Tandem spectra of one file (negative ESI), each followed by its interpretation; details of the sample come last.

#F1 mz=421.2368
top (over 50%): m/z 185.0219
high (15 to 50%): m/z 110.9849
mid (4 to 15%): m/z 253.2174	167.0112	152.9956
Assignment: Likely formula C20H39O7P ([M-H]-, ion C20H38O7P-). Estimated probability 0.92. It comes off at 8.3 min. Energy setting: 30.
Chance of each structure for C20H39O7P [M-H]-: 17% CCCCCCC=CCCCCCCCC(=O)OCC(O)COP(=O)(O)OC (in silico) | 83% other
Fragment ions: 253.2174 = C16H29O2- | 185.0219 = C4H10O6P- | 167.0112 = C4H8O5P- | 152.9956 = C3H6O5P- | 110.9849 = CH4O4P-

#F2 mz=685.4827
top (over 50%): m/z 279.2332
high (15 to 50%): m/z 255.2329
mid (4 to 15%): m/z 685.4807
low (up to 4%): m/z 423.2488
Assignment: CCCCCC=CCC=CCCCCCCCC(=O)OC(COC(=O)CCCCCCCCCCCCCCC)COP(=O)(O)OC or a close isomer (C38H71O8P, [M-H]-). Estimated probability 0.96. It comes off at 9.4 min. Energy setting: 30.
Chance of each structure for C38H71O8P [M-H]-: 16% CCCCCC=CCC=CCCCCCCCC(=O)OC(COC(=O)CCCCCCCCCCCCCCC)COP(=O)(O)OC | 5% CCCCCCCC=CCCCCCCCC(=O)OCC(COP(=O)(O)OC)OC(=O)CCCCCCCC=CCCCCCCC | 4% CCCCCCC=CCC=CCCCCCCCC(=O)OC(COC(=O)CCCCCCCCCCCCCC)COP(=O)(O)OC | 3% CCCCCC=CCC=CCCCCCCCC(=O)OCC(COP(=O)(O)OC)OC(=O)CCCCCCCCCCCCCCC (in silico) | 72% other
Fragment ions: 685.4807 = C38H70O8P- precursor | 279.2332 = C18H31O2- | 255.2329 = C16H31O2-

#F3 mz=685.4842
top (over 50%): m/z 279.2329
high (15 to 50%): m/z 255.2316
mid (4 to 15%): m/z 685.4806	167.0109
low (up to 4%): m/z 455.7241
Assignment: CCCCCC=CCC=CCCCCCCCC(=O)OC(COC(=O)CCCCCCCCCCCCCCC)COP(=O)(O)OC or a close isomer (C38H71O8P, [M-H]-). Estimated probability 0.96. It comes off at 9.3 min. Energy setting: 30.
Chance of each structure for C38H71O8P [M-H]-: 16% CCCCCC=CCC=CCCCCCCCC(=O)OC(COC(=O)CCCCCCCCCCCCCCC)COP(=O)(O)OC | 5% CCCCCCCC=CCCCCCCCC(=O)OCC(COP(=O)(O)OC)OC(=O)CCCCCCCC=CCCCCCCC | 4% CCCCCCC=CCC=CCCCCCCCC(=O)OC(COC(=O)CCCCCCCCCCCCCC)COP(=O)(O)OC | 3% CCCCCC=CCC=CCCCCCCCC(=O)OCC(COP(=O)(O)OC)OC(=O)CCCCCCCCCCCCCCC (in silico) | 72% other
Fragment ions: 685.4806 = C38H70O8P- precursor | 279.2329 = C18H31O2- | 255.2316 = C16H31O2- | 167.0109 = C4H8O5P-

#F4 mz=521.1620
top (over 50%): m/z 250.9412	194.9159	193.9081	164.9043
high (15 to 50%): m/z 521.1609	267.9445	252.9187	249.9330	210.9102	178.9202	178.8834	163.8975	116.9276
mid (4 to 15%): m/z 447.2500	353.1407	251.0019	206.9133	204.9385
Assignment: Unassigned. It comes off at 7.9 min. Energy setting: 30.

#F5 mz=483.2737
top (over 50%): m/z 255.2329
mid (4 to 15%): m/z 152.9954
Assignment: Lipid: LPG 16:0 (C22H45O9P, [M-H]-). The spectrum gives chain length, not branching or attachment site. It comes off at 7.9 min. Energy setting: 30.
Fragment ions: 255.2329 = C16H31O2- | 152.9954 = C3H6O5P-

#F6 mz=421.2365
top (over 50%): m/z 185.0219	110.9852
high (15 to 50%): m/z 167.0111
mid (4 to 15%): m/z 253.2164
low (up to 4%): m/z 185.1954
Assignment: Likely formula C20H39O7P ([M-H]-, ion C20H38O7P-). Estimated probability 0.91. It comes off at 8.4 min. Energy setting: 30.
Chance of each structure for C20H39O7P [M-H]-: 17% CCCCCCC=CCCCCCCCC(=O)OCC(O)COP(=O)(O)OC (in silico) | 83% other
Fragment ions: 253.2164 = C16H29O2- | 185.0219 = C4H10O6P- | 167.0111 = C4H8O5P- | 110.9852 = CH4O4P-

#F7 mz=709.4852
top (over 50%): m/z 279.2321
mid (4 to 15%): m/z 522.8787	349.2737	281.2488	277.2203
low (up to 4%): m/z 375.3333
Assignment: Likely formula C40H71O8P ([M-H]-, ion C40H70O8P-). Likely class: Glycerophospholipids. Estimated probability 0.97. It comes off at 9.4 min. Energy setting: 30.
Chance of each structure for C40H71O8P [M-H]-: 25% CCC=CCC=CCC=CCCCCCCCC(=O)OC(COC(=O)CCCCCCCC=CCCCCCCCC)COP(=O)(O)OC | 7% CCC=CCC=CCC=CCCCCCCCCCC(=O)OC(COC(=O)CCCCCCCC=CCCCCCC)COP(=O)(O)OC | 6% CCCCC=CCC=CCCCCCCCC(=O)OCC(COP(=O)(O)OCC)OC(=O)CCCCCCCC=CCC=CCCCCC | 4% CCCC=CCC=CCCCCCCCC(=O)OCC(COP(=O)(O)OCCC)OC(=O)CCCCCCCC=CCC=CCCCCC | 58% other
Fragment ions: 349.2737 = C22H37O3- | 281.2488 = C18H33O2- | 279.2321 = C18H31O2-

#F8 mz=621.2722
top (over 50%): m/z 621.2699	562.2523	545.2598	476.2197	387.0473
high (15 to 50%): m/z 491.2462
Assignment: No annotation. It comes off at 8.3 min. Energy setting: 30.

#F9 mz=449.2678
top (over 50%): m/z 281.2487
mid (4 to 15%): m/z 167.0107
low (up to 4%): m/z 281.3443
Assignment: Likely formula C22H43O7P ([M-H]-, ion C22H42O7P-). Estimated probability 0.99. It comes off at 8.9 min. Energy setting: 30.
Chance of each structure for C22H43O7P [M-H]-: 47% CCCCCCCCC=CCCCCCCCC(=O)OCC(O)COP(=O)(O)OC | 17% CCCCCCCCC=CCCCCCCCC(=O)OC(CO)COP(=O)(O)OC | 4% (2-methoxy-3-phosphonooxypropyl) (Z)-octadec-9-enoate, CCCCCCCCC=CCCCCCCCC(=O)OCC(COP(=O)(O)O)OC | 32% other
Fragment ions: 281.2487 = C18H33O2- | 167.0107 = C4H8O5P-

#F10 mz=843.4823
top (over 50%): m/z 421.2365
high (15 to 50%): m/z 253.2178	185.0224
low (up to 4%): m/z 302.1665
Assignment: Ion formula C40H77O14P2-; adduct and structure open. This ion alone may not settle the call. Estimated probability 0.91. It comes off at 8.1 min. Energy setting: 30.
Fragment ions: 253.2178 = C16H29O2- | 185.0224 = C4H10O6P-

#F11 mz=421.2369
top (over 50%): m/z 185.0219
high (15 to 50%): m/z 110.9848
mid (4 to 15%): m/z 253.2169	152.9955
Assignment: Likely formula C20H39O7P ([M-H]-, ion C20H38O7P-). Estimated probability 0.92. It comes off at 7.9 min. Energy setting: 30.
Chance of each structure for C20H39O7P [M-H]-: 17% CCCCCCC=CCCCCCCCC(=O)OCC(O)COP(=O)(O)OC (in silico) | 83% other
Fragment ions: 253.2169 = C16H29O2- | 185.0219 = C4H10O6P- | 152.9955 = C3H6O5P- | 110.9848 = CH4O4P-

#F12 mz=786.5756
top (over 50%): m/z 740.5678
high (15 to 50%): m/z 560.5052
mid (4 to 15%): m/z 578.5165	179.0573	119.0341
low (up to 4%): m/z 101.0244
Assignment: Ion formula C43H80NO11-; adduct and structure open. Estimated probability 1.00. It comes off at 8.7 min. Energy setting: 30.
Fragment ions: 740.5678 = C42H78NO9- (CH2O2 lost) | 578.5165 = C36H68NO4- | 560.5052 = C36H66NO3- | 119.0341 = C4H7O4-

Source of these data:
Species: Ipomoea batatas
MS platform: Shimadzu LCMS-9030
Extract: 80% methanol
Strain: Blesbok
Material: leaves
Method: reversed-phase C18, negative mode, Shimadzu LCMS-9030 qTOF
Sample: sample source: leaves Biological Replication
Study: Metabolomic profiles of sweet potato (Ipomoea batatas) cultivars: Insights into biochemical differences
